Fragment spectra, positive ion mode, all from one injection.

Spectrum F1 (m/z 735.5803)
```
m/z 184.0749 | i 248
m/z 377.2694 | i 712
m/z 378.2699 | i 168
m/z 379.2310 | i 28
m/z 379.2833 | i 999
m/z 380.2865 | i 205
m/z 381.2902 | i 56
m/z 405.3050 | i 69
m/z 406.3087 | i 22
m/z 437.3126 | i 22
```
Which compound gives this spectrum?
The ion is C42H80NaO8+. Observed at 510 s.

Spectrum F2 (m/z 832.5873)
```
m/z 146.9816 | i 139
m/z 155.0910 | i 67
m/z 184.0741 | i 999
m/z 203.1746 | i 58
m/z 207.2052 | i 56
m/z 207.9966 | i 109
m/z 268.0033 | i 290 | id C10H7NO6P+
m/z 269.0006 | i 70
m/z 281.9811 | i 54
m/z 283.9738 | i 66
m/z 284.9968 | i 92
m/z 322.0144 | i 89
m/z 337.2770 | i 144
m/z 385.2791 | i 164
m/z 649.5094 | i 109
m/z 651.5308 | i 84
m/z 773.5220 | i 103
m/z 774.4949 | i 75
m/z 832.5895 | i 125 | id C48H83NO8P+ precursor
```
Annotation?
Ion C48H83NO8P+, likely [M+H]+ of C48H82NO8P; structure open. Class: Glycerophospholipids. Observed at 584 s.

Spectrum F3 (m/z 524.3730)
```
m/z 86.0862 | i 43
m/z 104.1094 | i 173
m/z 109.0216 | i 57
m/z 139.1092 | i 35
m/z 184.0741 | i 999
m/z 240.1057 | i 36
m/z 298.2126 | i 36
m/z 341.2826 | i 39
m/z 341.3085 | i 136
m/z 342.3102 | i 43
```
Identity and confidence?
The ion is C26H55NO7P+. Observed at 531 s.

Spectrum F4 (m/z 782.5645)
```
m/z 86.0962 | i 71 | id C5H12N+
m/z 146.9815 | i 787 | id C2H5NaO4P+
m/z 164.9906 | i 34
m/z 184.0729 | i 999
m/z 185.0762 | i 24
m/z 216.9174 | i 21
m/z 441.2470 | i 34
m/z 462.2656 | i 31
m/z 467.2663 | i 23
m/z 504.3408 | i 23
m/z 575.5020 | i 33
m/z 577.5195 | i 109
m/z 578.4587 | i 24
m/z 578.5231 | i 56
m/z 579.5031 | i 28
m/z 597.4711 | i 34
m/z 598.4830 | i 24
m/z 599.5010 | i 324
m/z 600.5110 | i 72
m/z 601.5024 | i 44
m/z 723.3973 | i 23
m/z 723.4938 | i 229 | id C39H73NaO8P+ loss of C3H9N
m/z 724.4946 | i 77
m/z 725.5034 | i 44 | id C39H75NaO8P+ loss of C3H7N
m/z 780.5391 | i 31
m/z 782.5648 | i 507 | id C42H82NNaO8P+ precursor
```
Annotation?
The ion is C42H82NNaO8P+. Class: Glycerophospholipids. Observed at 793 s.

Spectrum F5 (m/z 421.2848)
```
m/z 223.0865 | i 48 | id C14H11N2O+
m/z 224.0713 | i 27
m/z 235.0881 | i 30
m/z 236.0729 | i 52 | id C15H10NO2+
m/z 238.0765 | i 33
m/z 239.0806 | i 23
m/z 251.0813 | i 999 | id C15H11N2O2+
m/z 252.0848 | i 200
m/z 253.0888 | i 28
m/z 261.0808 | i 38
m/z 264.0877 | i 29
m/z 276.1291 | i 24
m/z 308.1497 | i 35
m/z 309.1656 | i 68
m/z 321.1628 | i 136 | id C20H21N2O2+
m/z 350.1950 | i 47
m/z 421.2846 | i 36 | id C27H37N2O2+ precursor
```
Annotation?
Ion C27H37N2O2+, likely [M+H]+ of C27H36N2O2; structure open. Class: Anthracenes. Observed at 600 s.
Chance of each structure for C27H36N2O2 [M+H]+: 10% 1-(2-ethylhexylamino)-4-(pentylamino)anthracene-9,10-dione, CCCCCNc1ccc(NCC(CC)CCCC)c2c1C(=O)c1ccccc1C2=O | 9% CCCCCCCCNc1ccc(NCCCCC)c2c1C(=O)c1ccccc1C2=O (in silico) | 9% CCCCC(CC)CNc1ccc(NCCC(C)C)c2c1C(=O)c1ccccc1C2=O | 72% other

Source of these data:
Organism or sample type: Mus musculus
Instrument: maXis
Study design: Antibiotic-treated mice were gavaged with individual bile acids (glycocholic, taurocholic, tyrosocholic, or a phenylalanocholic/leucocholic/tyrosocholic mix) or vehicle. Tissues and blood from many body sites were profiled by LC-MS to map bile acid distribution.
Sample: treatment: gavage of Glycocholic acid; material: duodenum; background: antibiotic treated (ampicillin, vancomycin, neomycin, metronidazole); extract: methanol-water (7:3); method: C18 reverse phase, ESI positive, maXis Impact HD; health: healthy
Data set: Antibiotic Mice All Tissue
Keywords: Antibiotics, Bile Acids, Mice tissue
MassIVE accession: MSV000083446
